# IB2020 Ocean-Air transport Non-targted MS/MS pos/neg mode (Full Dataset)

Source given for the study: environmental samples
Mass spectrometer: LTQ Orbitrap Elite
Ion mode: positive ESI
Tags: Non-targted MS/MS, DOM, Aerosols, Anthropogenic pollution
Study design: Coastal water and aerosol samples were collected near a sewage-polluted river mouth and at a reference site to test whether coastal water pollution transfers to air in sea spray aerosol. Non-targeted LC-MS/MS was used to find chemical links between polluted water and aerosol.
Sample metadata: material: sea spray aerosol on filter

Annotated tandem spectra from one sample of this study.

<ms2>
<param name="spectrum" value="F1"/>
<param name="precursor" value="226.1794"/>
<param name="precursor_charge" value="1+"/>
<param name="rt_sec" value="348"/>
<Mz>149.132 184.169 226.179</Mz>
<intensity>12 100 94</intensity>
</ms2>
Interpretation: Ion formula C13H24NO2+; adduct and structure open.
Annotated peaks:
226.179: C13H24NO2+ (precursor)
184.169: C11H22NO+ (C2H2O lost)
149.132: C11H17+ (C2H7NO2 lost)
Chance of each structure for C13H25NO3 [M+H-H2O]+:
11-acetamidoundecanoic acid, CC(=O)NCCCCCCCCCCC(=O)O 0.18
something else 0.82

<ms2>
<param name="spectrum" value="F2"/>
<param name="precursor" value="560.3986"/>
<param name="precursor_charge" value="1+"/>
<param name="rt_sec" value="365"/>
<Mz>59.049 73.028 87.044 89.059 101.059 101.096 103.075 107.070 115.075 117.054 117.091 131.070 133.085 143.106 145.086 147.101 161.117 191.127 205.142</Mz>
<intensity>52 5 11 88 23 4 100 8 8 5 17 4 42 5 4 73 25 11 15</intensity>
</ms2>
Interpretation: C26H58NO11+; most likely C26H54O11 as [M+NH4]+. No structure assigned. Likely class: Organooxygen compounds.
Annotated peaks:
205.142: C10H21O4+
191.127: C9H19O4+
161.117: C8H17O3+
147.101: C7H15O3+
145.086: C7H13O3+
143.106: C8H15O2+
133.085: C6H13O3+
131.070: C6H11O3+
117.091: C6H13O2+
117.054: C5H9O3+
115.075: C6H11O2+
107.070: C4H11O3+
103.075: C5H11O2+
101.096: C6H13O+
101.059: C5H9O2+
89.059: C4H9O2+
87.044: C4H7O2+
73.028: C3H5O2+
59.049: C3H7O+

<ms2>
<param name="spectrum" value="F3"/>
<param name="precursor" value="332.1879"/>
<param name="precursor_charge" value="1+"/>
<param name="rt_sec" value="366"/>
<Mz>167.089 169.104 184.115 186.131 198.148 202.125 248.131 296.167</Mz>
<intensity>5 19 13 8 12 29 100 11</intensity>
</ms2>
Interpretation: C16H30NO4S+; most likely C16H29NO4S as [M+H]+. No structure assigned.
Annotated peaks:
296.167: C16H26NO2S+ (2 H2O lost)
248.131: C11H22NO3S+ (C5H8O lost)
202.125: C10H20NOS+
198.148: C11H20NO2+
186.131: C10H20NS+
184.115: C10H18NS+
169.104: C10H17S+
167.089: C10H15S+

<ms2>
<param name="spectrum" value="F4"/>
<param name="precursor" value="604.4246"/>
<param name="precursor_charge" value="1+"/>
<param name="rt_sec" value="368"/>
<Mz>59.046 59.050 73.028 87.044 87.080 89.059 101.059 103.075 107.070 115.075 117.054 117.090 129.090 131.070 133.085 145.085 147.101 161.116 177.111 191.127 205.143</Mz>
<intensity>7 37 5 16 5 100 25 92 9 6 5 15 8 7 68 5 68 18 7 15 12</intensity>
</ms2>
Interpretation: C28H62NO12+; most likely C28H58O12 as [M+NH4]+. No structure assigned. Likely class: Organooxygen compounds.
Annotated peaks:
205.143: C10H21O4+
191.127: C9H19O4+
177.111: C8H17O4+
161.116: C8H17O3+
147.101: C7H15O3+
145.085: C7H13O3+
133.085: C6H13O3+
131.070: C6H11O3+
129.090: C7H13O2+
117.090: C6H13O2+
117.054: C5H9O3+
115.075: C6H11O2+
107.070: C4H11O3+
103.075: C5H11O2+
101.059: C5H9O2+
89.059: C4H9O2+
87.080: C5H11O+
87.044: C4H7O2+
73.028: C3H5O2+
59.050: C3H7O+

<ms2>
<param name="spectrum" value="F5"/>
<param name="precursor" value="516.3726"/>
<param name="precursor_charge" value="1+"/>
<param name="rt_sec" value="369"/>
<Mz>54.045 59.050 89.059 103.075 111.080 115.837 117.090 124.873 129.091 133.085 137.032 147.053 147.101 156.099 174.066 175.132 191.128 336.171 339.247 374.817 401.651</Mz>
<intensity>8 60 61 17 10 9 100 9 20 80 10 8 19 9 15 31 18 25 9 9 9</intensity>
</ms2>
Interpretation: C24H54NO10+; most likely C24H50O10 as [M+NH4]+. No structure assigned. Likely class: Organooxygen compounds.
Annotated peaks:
191.128: C9H19O4+
175.132: C9H19O3+
174.066: C11H10O2+•
147.101: C7H15O3+
133.085: C6H13O3+
129.091: C7H13O2+
117.090: C6H13O2+
111.080: C7H11O+
103.075: C5H11O2+
89.059: C4H9O2+
59.050: C3H7O+
Chance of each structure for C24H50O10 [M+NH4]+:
CC(CO)OCC(C)OCC(C)OCC(C)OCC(C)OCC(C)OCCOCCOCCO (in silico) 0.12
something else 0.88

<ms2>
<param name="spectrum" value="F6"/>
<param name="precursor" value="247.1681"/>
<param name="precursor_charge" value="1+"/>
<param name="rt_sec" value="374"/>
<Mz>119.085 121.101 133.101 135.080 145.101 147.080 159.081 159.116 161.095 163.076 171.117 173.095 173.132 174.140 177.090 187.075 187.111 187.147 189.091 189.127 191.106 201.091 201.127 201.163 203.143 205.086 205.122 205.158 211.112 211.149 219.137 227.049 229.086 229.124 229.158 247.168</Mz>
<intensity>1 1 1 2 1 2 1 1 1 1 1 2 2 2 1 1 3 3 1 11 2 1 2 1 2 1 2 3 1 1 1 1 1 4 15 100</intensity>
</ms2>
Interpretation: Ion formula C16H23O2+; adduct and structure open.
Annotated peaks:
247.168: C16H23O2+ (precursor)
229.158: C16H21O+ (H2O lost)
219.137: C14H19O2+ (C2H4 lost)
205.158: C14H21O+ (C2H2O lost)
205.122: C13H17O2+ (C3H6 lost)
203.143: C14H19O+ (C2H4O lost)
201.163: C15H21+ (CH2O2 lost)
201.127: C14H17O+ (C2H6O lost)
191.106: C12H15O2+ (C4H8 lost)
189.127: C13H17O+ (C3H6O lost)
187.147: C14H19+ (C2H4O2 lost)
187.111: C13H15O+ (C3H8O lost)
177.090: C11H13O2+ (C5H10 lost)
174.140: C13H18+•
173.132: C13H17+ (C3H6O2 lost)
173.095: C12H13O+ (C4H10O lost)
161.095: C11H13O+ (C5H10O lost)
159.116: C12H15+ (C4H8O2 lost)
147.080: C10H11O+
145.101: C11H13+
135.080: C9H11O+
133.101: C10H13+
121.101: C9H13+
119.085: C9H11+

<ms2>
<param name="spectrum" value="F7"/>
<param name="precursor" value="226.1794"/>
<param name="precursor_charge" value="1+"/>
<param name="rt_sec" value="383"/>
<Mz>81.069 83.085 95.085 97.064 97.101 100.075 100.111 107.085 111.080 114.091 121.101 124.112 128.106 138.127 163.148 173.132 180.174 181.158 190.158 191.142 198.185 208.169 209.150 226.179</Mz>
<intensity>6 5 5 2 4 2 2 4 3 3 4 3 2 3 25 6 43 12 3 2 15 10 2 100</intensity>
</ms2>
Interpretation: Ion formula C13H24NO2+; adduct and structure open.
Annotated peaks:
226.179: C13H24NO2+ (precursor)
208.169: C13H22NO+ (H2O lost)
198.185: C12H24NO+ (CO lost)
191.142: C13H19O+ (H2O + NH3 lost)
190.158: C13H20N+ (2 H2O lost)
181.158: C12H21O+ (CH3NO lost)
180.174: C12H22N+ (CH2O2 lost)
173.132: C13H17+ (2 H2O + NH3 lost)
163.148: C12H19+ (CH5NO2 lost)
138.127: C9H16N+ (C4H8O2 lost)
128.106: C7H14NO+ (C6H10O lost)
124.112: C8H14N+
121.101: C9H13+
114.091: C6H12NO+
111.080: C7H11O+
107.085: C8H11+
100.111: C6H14N+
100.075: C5H10NO+
97.101: C7H13+
97.064: C6H9O+
95.085: C7H11+
83.085: C6H11+
81.069: C6H9+

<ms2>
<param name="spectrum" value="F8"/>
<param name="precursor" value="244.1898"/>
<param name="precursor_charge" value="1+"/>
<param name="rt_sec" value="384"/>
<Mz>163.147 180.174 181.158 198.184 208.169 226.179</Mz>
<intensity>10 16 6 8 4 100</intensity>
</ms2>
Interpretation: C13H26NO3+; most likely C13H25NO3 as [M+H]+. No structure assigned. Likely class: Fatty Acyls.
Annotated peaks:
226.179: C13H24NO2+ (H2O lost)
208.169: C13H22NO+ (2 H2O lost)
198.184: C12H24NO+ (CH2O2 lost)
181.158: C12H21O+ (CH5NO2 lost)
180.174: C12H22N+ (CH2O2 + H2O lost)
163.147: C12H19+ (CH7NO3 lost)
Chance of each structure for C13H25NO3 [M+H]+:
13-amino-13-oxotridecanoic acid, NC(=O)CCCCCCCCCCCC(=O)O (in silico) 0.21
something else 0.79
